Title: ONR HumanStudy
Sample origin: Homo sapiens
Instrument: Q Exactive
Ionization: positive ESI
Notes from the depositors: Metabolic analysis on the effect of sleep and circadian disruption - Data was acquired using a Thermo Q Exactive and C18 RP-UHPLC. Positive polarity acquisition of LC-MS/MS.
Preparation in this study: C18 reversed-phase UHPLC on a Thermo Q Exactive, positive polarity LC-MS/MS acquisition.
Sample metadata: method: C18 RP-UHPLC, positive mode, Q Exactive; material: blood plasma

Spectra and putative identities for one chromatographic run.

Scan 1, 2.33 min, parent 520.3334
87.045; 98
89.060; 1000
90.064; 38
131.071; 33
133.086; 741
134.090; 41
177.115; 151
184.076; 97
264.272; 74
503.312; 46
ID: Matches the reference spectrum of undecaethylene glycol. Formula C22H46O12, ion [M+NH4]+, structure OCCOCCOCCOCCOCCOCCOCCOCCOCCOCCOCCO.
Annotated peaks: 87.045 C4H7O2+; 89.060 C4H9O2+; 131.071 C6H11O3+; 133.086 C6H13O3+; 177.115 C11H15NO+•

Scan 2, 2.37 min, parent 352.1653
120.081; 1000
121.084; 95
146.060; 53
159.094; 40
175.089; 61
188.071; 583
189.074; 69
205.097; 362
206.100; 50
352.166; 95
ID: Putatively H-phe-trp-oh (C20H21N3O3, [M+H]+): NC(Cc1ccccc1)C(=O)NC(Cc1c[nH]c2ccccc12)C(=O)O. Belongs to Carboxylic acids and derivatives.
Annotated peaks: 120.081 C8H10N+ phenylalanine immonium; 146.060 C9H8NO+; 188.071 C11H10NO2+; 205.097 C11H13N2O2+; 352.166 precursor

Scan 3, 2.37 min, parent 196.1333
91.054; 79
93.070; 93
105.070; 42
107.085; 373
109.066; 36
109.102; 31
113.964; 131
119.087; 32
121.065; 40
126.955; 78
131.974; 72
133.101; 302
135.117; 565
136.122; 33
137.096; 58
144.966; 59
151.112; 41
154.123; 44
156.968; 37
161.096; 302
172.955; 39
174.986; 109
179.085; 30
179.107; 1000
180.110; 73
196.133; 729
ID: Ion formula C11H18NO2+; adduct and structure open.
Annotated peaks: 91.054 C7H7+; 93.070 C7H9+; 105.070 C8H9+ loss of C3H9NO2; 107.085 C8H11+ loss of C3H7NO2; 121.065 C8H9O+ loss of C3H9NO; 133.101 C10H13+ loss of CH5NO2; 135.117 C10H15+ loss of CH3NO2; 137.096 C9H13O+ loss of C2H5NO; 151.112 C10H15O+ loss of CH3NO; 154.123 C9H16NO+ loss of C2H2O; 161.096 C11H13O+ loss of H2O + NH3; 179.107 C11H15O2+ loss of NH3; 196.133 precursor

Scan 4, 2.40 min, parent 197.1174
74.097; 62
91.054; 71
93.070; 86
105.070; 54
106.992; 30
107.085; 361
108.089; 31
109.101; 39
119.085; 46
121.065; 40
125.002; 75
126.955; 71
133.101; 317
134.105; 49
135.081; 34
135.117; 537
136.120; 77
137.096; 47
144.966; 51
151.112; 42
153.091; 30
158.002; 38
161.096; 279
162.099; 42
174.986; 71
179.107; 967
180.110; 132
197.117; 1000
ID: [M+H]+ of C11H16O3. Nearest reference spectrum Loliolide, CC1(C)CC(O)CC2(C)OC(=O)C=C12; the fit is partial, so an isomer is as likely. (Organoheterocyclic compounds > Benzofurans).
Annotated peaks: 91.054 C7H7+; 93.070 C7H9+; 105.070 C8H9+ loss of C3H8O3; 107.085 C8H11+ loss of C3H6O3; 109.101 C8H13+ loss of C3H4O3; 119.085 C9H11+ loss of C2H6O3; 121.065 C8H9O+ loss of C3H8O2; 133.101 C10H13+ loss of CH2O2 + H2O; 135.081 C9H11O+ loss of C2H6O2; 135.117 C10H15+ loss of CH2O3; 137.096 C9H13O+ loss of C2H4O2; 151.112 C10H15O+ loss of CH2O2; 161.096 C11H13O+ loss of 2 H2O; 179.107 C11H15O2+ loss of H2O; 197.117 precursor

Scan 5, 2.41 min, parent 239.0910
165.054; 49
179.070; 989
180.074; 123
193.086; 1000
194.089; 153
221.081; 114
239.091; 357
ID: C12H15O5+; most likely C12H14O5 as [M+H]+. No structure assigned.
Chance of each structure for C12H14O5 [M+H]+: 3-carboxy-4-methyl-5-propylene-2-furanpropanoic acid, CC=Cc1oc(CCC(=O)O)c(C(=O)O)c1C (0.40); 3,4-dimethyl-5-carboxyethyl-2-furanacrylic acid, Cc1c(C=CC(=O)O)oc(CCC(=O)O)c1C (0.05); other (0.55)
Annotated peaks: 165.054 C9H9O3+ loss of C3H6O2; 179.070 C10H11O3+ loss of C2H4O2; 193.086 C11H13O3+ loss of CH2O2; 221.081 C12H13O4+ loss of H2O; 239.091 precursor

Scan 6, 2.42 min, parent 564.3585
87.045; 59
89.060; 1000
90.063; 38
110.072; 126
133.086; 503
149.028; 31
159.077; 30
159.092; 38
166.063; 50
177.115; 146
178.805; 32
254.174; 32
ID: [M+NH4]+ of C24H50O13: dodecaethylene glycol, OCCOCCOCCOCCOCCOCCOCCOCCOCCOCCOCCOCCO. Likely class: Organooxygen compounds.
Chance of each structure for C24H50O13 [M+NH4]+: dodecaethylene glycol, OCCOCCOCCOCCOCCOCCOCCOCCOCCOCCOCCOCCO (0.94); other (0.06)
Annotated peaks: 87.045 C4H7O2+; 89.060 C4H9O2+; 133.086 C6H13O3+; 177.115 C11H15NO+•

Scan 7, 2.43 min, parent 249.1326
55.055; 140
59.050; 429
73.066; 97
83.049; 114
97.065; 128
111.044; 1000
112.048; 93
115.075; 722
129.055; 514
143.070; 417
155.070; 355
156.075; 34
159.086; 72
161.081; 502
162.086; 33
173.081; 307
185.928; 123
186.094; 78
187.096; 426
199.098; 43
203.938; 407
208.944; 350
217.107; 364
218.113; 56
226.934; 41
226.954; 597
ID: C11H21O6+; most likely C11H20O6 as [M+H]+. No structure assigned.
Chance of each structure for C11H20O6 [M+H]+: 6-O-[2-(2-hydroxyethoxy)ethyl] 1-O-methyl hexanedioate, COC(=O)CCCCC(=O)OCCOCCO (in silico) (0.07); O=C(O)CCCCCC(=O)OCCOCCO (in silico) (0.04); COCCOC(=O)CCCCC(=O)OCCO (in silico) (0.03); other (0.86)
Annotated peaks: 55.055 C4H7+; 59.050 C3H7O+; 73.066 C4H9O+; 83.049 C5H7O+; 97.065 C6H9O+; 111.044 C6H7O2+; 115.075 C6H11O2+; 129.055 C6H9O3+; 143.070 C7H11O3+; 155.070 C8H11O3+ loss of C3H10O3; 161.081 C7H13O4+ loss of C4H8O2; 173.081 C8H13O4+ loss of C3H8O2; 187.096 C9H15O4+ loss of C2H6O2; 217.107 C10H17O5+ loss of CH4O

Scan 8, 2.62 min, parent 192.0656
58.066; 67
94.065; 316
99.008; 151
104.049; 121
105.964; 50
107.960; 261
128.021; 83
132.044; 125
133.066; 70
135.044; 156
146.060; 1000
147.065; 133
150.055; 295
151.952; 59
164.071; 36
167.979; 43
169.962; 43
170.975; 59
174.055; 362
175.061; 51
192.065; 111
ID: C10H10NO3+; most likely C10H9NO3 as [M+H]+. No structure assigned.
Annotated peaks: 94.065 C6H8N+ loss of C4H2O3; 99.008 C4H3O3+ loss of C6H7N; 104.049 C7H6N+ loss of C3H4O3; 132.044 C8H6NO+ loss of C2H4O2; 135.044 C8H7O2+ loss of C2H3NO; 146.060 C9H8NO+ loss of CH2O2; 150.055 C8H8NO2+ loss of C2H2O; 174.055 C10H8NO2+ loss of H2O; 192.065 precursor

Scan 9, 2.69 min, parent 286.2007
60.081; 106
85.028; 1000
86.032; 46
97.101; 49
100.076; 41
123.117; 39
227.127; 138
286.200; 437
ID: Ion formula C15H28NO4+; adduct and structure open.
Annotated peaks: 60.081 C3H10N+; 85.028 C4H5O2+; 97.101 C7H13+; 100.076 C5H10NO+; 227.127 C12H19O4+ loss of C3H9N; 286.200 precursor

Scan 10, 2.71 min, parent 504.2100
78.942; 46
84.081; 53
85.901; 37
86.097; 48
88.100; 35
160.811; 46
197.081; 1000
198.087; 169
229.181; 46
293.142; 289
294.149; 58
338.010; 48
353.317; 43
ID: Ion formula C22H34NO12+; adduct and structure open.
Annotated peaks: 197.081 C10H13O4+; 198.087 C10H14O4+•; 229.181 C13H25O3+; 293.142 C19H19NO2+•; 294.149 C19H20NO2+

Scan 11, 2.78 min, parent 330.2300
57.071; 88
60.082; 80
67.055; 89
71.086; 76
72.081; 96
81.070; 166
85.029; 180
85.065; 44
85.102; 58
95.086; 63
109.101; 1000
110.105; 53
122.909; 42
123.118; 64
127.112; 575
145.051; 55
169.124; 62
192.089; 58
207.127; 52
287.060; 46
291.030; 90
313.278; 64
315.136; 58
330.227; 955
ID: Ion formula C17H32NO5+; adduct and structure open.
Annotated peaks: 57.071 C4H9+; 60.082 C3H10N+; 67.055 C5H7+; 71.086 C5H11+; 72.081 C4H10N+; 81.070 C6H9+; 85.029 C4H5O2+; 85.065 C5H9O+; 85.102 C6H13+; 95.086 C7H11+; 109.101 C8H13+; 127.112 C8H15O+; 330.227 precursor

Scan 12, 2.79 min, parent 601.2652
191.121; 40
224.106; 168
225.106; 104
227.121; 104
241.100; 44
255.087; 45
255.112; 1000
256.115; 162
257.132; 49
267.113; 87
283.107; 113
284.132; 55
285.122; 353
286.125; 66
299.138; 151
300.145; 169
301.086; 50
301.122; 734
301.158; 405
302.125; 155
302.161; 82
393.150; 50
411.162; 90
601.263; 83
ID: C33H37N4O7+; most likely C33H36N4O7 as [M+H]+. No structure assigned. Likely class: Tetrapyrroles and derivatives.
Annotated peaks: 224.106 C15H14NO+; 241.100 C19H13+; 255.112 C15H15N2O2+; 257.132 C20H17+; 267.113 C16H15N2O2+; 283.107 C16H15N2O3+; 285.122 C16H17N2O3+; 299.138 C17H19N2O3+; 300.145 C14H22NO6+; 301.086 C20H13O3+; 301.122 C21H17O2+; 301.158 C22H21O+; 393.150 C27H21O3+; 601.263 precursor

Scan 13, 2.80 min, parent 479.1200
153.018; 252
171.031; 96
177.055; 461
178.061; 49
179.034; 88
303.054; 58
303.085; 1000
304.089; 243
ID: Ion formula C22H23O12+; adduct and structure open.
Annotated peaks: 153.018 C7H5O4+; 177.055 C10H9O3+; 179.034 C9H7O4+; 303.054 C8H15O12+; 303.085 C16H15O6+

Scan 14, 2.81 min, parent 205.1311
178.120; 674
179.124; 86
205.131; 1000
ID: Ion formula C10H18N2NaO+; adduct and structure open.
Annotated peaks: 178.120 C9H17NNaO+ loss of HCN; 205.131 precursor

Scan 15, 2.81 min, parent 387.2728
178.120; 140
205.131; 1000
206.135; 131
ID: Ion formula C20H36N4NaO2+; adduct and structure open.
Annotated peaks: 178.120 C9H17NNaO+; 205.131 C10H18N2NaO+

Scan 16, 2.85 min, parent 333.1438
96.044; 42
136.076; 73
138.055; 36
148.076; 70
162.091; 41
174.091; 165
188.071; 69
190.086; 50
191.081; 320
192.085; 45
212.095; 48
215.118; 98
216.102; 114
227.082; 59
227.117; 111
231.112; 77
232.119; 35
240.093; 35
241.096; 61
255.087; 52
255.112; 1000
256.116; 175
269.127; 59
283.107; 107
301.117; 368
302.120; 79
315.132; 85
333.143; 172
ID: C17H21N2O5+; most likely C17H20N2O5 as [M+H]+. No structure assigned.
Annotated peaks: 96.044 C5H6NO+; 136.076 C8H10NO+; 148.076 C9H10NO+; 162.091 C10H12NO+; 174.091 C11H12NO+; 188.071 C11H10NO2+; 190.086 C11H12NO2+; 191.081 C10H11N2O2+; 215.118 C13H15N2O+; 216.102 C13H14NO2+; 227.082 C13H11N2O2+; 227.117 C14H15N2O+; 231.112 C13H15N2O2+; 241.096 C14H13N2O2+ loss of C3H8O3; 255.112 C15H15N2O2+ loss of C2H6O3; 269.127 C16H17N2O2+ loss of CH2O2 + H2O; 283.107 C16H15N2O3+ loss of CH6O2; 301.117 C16H17N2O4+ loss of CH4O; 315.132 C17H19N2O4+ loss of H2O; 333.143 precursor

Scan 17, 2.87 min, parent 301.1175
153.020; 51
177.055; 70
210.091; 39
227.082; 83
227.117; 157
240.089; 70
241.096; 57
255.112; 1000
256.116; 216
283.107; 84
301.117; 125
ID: Ion formula C16H17N2O4+; adduct and structure open.
Annotated peaks: 177.055 C10H9O3+; 227.082 C13H11N2O2+ loss of C3H6O2; 227.117 C14H15N2O+ loss of C2H2O3; 241.096 C14H13N2O2+ loss of C2H4O2; 255.112 C15H15N2O2+ loss of CH2O2; 283.107 C16H15N2O3+ loss of H2O; 301.117 precursor

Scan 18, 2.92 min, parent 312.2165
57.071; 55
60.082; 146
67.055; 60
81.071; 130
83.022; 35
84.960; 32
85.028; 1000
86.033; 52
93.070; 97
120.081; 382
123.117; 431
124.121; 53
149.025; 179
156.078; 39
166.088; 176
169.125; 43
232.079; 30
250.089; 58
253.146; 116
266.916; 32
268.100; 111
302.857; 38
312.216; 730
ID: Ion formula C17H30NO4+; adduct and structure open.
Annotated peaks: 57.071 C4H9+; 60.082 C3H10N+; 67.055 C5H7+; 81.071 C6H9+; 85.028 C4H5O2+; 93.070 C7H9+; 120.081 C8H10N+; 123.117 C9H15+; 312.216 precursor

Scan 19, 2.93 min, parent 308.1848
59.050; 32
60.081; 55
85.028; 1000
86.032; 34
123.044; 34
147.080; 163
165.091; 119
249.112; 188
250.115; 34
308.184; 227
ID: Ion formula C17H26NO4+; adduct and structure open.
Annotated peaks: 60.081 C3H10N+; 85.028 C4H5O2+; 147.080 C10H11O+; 165.091 C10H13O2+; 249.112 C14H17O4+ loss of C3H9N; 308.184 precursor

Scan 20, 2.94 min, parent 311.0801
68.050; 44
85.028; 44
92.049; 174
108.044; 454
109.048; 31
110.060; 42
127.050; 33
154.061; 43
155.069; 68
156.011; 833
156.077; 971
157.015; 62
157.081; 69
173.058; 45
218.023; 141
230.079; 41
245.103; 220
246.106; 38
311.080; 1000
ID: Sulfadimethoxine, C12H14N4O4S, [M+H]+, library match (level 2). SMILES COc1cc(NS(=O)(=O)c2ccc(N)cc2)nc(OC)n1 Ambiguous: Sulfadoxine (COc1ncnc(NS(=O)(=O)c2ccc(N)cc2)c1OC) fits too.
Annotated peaks: 92.049 C6H6N+; 108.044 C6H6NO+; 110.060 C6H8NO+; 127.050 C5H7N2O2+; 154.061 C6H8N3O2+; 156.011 C6H6NO2S+; 156.077 C6H10N3O2+; 218.023 C6H8N3O4S+ loss of C6H7N; 245.103 C12H13N4O2+ loss of H2O2S; 311.080 precursor

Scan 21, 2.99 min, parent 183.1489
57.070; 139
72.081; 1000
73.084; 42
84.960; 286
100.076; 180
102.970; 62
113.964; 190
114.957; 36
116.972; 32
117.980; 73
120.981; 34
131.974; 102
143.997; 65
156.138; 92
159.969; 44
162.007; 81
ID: C10H19N2O+; most likely C10H18N2O as [M+H]+. No structure assigned.
Annotated peaks: 57.070 C4H9+; 72.081 C4H10N+; 100.076 C5H10NO+ loss of C5H9N; 156.138 C9H18NO+ loss of HCN

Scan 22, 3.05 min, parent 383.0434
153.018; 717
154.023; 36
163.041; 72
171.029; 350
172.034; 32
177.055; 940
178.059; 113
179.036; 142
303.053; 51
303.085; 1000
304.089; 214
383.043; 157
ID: C16H15O9S+; most likely C16H14O9S as [M+H]+. No structure assigned.
Chance of each structure for C16H14O9S [M+H]+: hesperetin 3'-O-sulfate, COc1ccc(C2CC(=O)c3c(O)cc(O)cc3O2)cc1OS(=O)(=O)O (0.08); Hesperetin 5-sulfate, COc1ccc(C2CC(=O)c3c(cc(O)cc3OS(=O)(=O)O)O2)cc1O (0.03); COc1ccc(C=CC(=O)c2c(O)cc(O)cc2O)cc1OS(=O)(=O)O (0.03); other (0.86)
Annotated peaks: 153.018 C7H5O4+; 171.029 C7H7O5+; 177.055 C10H9O3+; 303.085 C16H15O6+ loss of SO3; 383.043 precursor
